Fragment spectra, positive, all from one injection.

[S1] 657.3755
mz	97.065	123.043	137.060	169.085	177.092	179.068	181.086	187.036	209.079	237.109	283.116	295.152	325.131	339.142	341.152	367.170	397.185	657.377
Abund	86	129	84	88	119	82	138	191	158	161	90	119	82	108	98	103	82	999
Ion C39H54NaO7+, likely [M+Na]+ of C39H54O7; structure open. Another ion of the same compound would help confirm this. tR 7.2 min.
Peak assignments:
- 97.065 C6H9O+
- 137.060 C8H9O2+
- 169.085 C9H13O3+
- 179.068 C8H12NaO3+
- 181.086 C10H13O3+
- 187.036 C9H8NaO3+
- 209.079 C9H14NaO4+
- 237.109 C11H18NaO4+
- 283.116 C14H19O6+
- 295.152 C14H24NaO5+
- 339.142 C15H24NaO7+
- 341.152 C24H21O2+
- 657.377 C39H54NaO7+ (precursor)

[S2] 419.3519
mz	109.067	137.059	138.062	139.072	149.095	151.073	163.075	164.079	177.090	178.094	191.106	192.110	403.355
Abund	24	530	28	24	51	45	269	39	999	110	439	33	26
Ion C27H47O3+, likely [M+H]+ of C27H46O3; structure open. Class: Prenol lipids. tR 8.9 min.
Possible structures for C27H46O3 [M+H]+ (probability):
- Cc1cc(O)cc2c1OC(C)(CCCC(C)CCCC(C)CCCC(C)CO)CC2 (0.49)
- none of these (0.51)
Peak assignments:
- 137.059 C8H9O2+
- 149.095 C10H13O+
- 163.075 C10H11O2+
- 177.090 C11H13O2+
- 191.106 C12H15O2+

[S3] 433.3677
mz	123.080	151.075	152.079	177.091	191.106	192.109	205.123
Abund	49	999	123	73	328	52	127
Ion C28H49O3+, likely [M+H]+ of C28H48O3; structure open. Class: Prenol lipids. tR 9.1 min.
Possible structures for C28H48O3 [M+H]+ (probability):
- 13'-Hydroxy-gamma-tocopherol, Cc1c(O)cc2c(c1C)OC(C)(CCCC(C)CCCC(C)CCCC(C)CO)CC2 (0.30)
- Cc1cc(O)c(C)c2c1OC(C)(CCCC(C)CCCC(C)CCCC(C)CO)CC2 (in silico) (0.04)
- none of these (0.66)
Peak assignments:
- 123.080 C8H11O+
- 151.075 C9H11O2+
- 177.091 C11H13O2+
- 191.106 C12H15O2+
- 205.123 C13H17O2+

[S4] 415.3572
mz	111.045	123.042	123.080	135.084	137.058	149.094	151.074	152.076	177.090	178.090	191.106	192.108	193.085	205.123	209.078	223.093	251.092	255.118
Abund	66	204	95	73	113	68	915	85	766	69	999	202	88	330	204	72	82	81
Composition C28H47O2+; not identified further. Another ion of the same compound would help confirm this. tR 9.1 min.
Peak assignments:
- 123.080 C8H11O+
- 151.074 C9H11O2+
- 177.090 C11H13O2+
- 191.106 C12H15O2+

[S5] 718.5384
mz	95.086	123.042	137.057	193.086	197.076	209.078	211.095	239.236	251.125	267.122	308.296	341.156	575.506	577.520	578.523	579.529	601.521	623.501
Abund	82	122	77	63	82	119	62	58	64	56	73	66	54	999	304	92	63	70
[M+H]+ of PE 34:1, C39H76NO8P (rule-based lipid annotation). tR 9.3 min.
Peak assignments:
- 95.086 C7H11+
- 193.086 C11H13O3+
- 211.095 C11H15O4+
- 239.236 C16H31O+
- 267.122 C14H19O5+
- 577.520 C37H69O4+
- 623.501 C34H72O7P+ loss of C5H5NO

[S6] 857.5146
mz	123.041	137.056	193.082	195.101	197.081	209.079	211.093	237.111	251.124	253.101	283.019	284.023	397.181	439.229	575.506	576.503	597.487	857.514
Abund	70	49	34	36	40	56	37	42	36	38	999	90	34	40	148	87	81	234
Ion C43H79NaO13P+, likely [M+Na]+ of C43H79O13P; structure open. Class: Glycerophospholipids. tR 9.4 min.
Peak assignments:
- 137.056 C6H10NaO2+
- 209.079 C9H14NaO4+
- 237.111 C13H17O4+
- 283.019 C6H13NaO9P+
- 597.487 C39H65O4+
- 857.514 C43H79NaO13P+ (precursor)

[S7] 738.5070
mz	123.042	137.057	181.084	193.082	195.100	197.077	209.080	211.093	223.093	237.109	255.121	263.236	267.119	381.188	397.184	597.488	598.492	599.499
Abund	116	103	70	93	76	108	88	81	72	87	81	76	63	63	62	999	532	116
Lipid: PE 36:5 (C41H72NO8P, [M+H]+). tR 10.2 min.
Peak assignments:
- 209.080 C11H13O4+
- 263.236 C18H31O+
- 597.488 C39H65O4+
- 598.492 C35H69NO4P+

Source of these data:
Study organism: Homo sapiens
Mass spectrometer: maXis
Material: blackberries
Method: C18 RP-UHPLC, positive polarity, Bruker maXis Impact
Extract: ethanol
Data set: CIAO C18-LC-MS/MS Positive Polarity
